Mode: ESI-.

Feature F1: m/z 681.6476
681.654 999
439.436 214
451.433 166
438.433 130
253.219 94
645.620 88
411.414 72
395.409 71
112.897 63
No confident match or formula. It comes off at 19.2 min. CE 30.

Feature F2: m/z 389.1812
59.014 999 C2H3O2-
Composition C18H29O9-; not identified further. It comes off at 19.2 min. CE 30.

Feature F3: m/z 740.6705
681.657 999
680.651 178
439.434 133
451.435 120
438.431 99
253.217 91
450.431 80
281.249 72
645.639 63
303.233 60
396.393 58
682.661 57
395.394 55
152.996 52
Unknown. It comes off at 19.2 min. CE 30.

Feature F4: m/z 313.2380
59.014 999 C2H3O2-
91.022 867
313.240 703 precursor
87.009 412 C3H3O3-
73.030 325 C3H5O2-
188.182 197
Composition C18H33O4-; not identified further. It comes off at 19.2 min. CE 30.

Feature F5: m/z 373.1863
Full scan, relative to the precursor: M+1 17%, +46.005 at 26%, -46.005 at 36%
59.014 999 C2H3O2-
87.009 323 C3H3O3-
61.988 271
129.070 235 C10H9-
56.011 193
Composition C18H29O8-; not identified further. It comes off at 19.2 min. CE 30.

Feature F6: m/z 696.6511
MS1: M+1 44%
636.631 999 C41H82NO3-
392.390 159 C26H50NO-
637.632 158
604.600 125
696.643 102 precursor
401.891 80
Lipid Cer 41:0;O2 (C41H83NO3, [M+CH3COO]-); chains and positions are not fixed. It comes off at 19.2 min. CE 30.

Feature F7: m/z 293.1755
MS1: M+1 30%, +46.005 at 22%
193.159 999 C13H21O-
293.177 471 precursor
249.186 449 C16H25O2-
61.988 245
61.932 170
Composition C17H25O4-; not identified further. It comes off at 19.2 min. CE 30.

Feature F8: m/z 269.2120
269.213 999 precursor
72.993 161 C2HO3-
143.071 154 C7H11O3-
59.014 126 C2H3O2-
Composition C16H29O3-; not identified further. It comes off at 19.2 min. CE 30.

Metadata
Source: Caenorhabditis elegans
Acquired on: Thermo Orbitrap ID-X Tribrid
Preparation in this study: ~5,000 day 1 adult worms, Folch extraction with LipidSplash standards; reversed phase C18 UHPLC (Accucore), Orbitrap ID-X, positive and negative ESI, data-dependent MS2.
Material: whole worms (day 1 adults)
Time: day 1 adult
Medium: NGM plates with OP50, 51 mM NaCl
Genotype: wild type
Method: negative mode lipidomics, C18
Dataset: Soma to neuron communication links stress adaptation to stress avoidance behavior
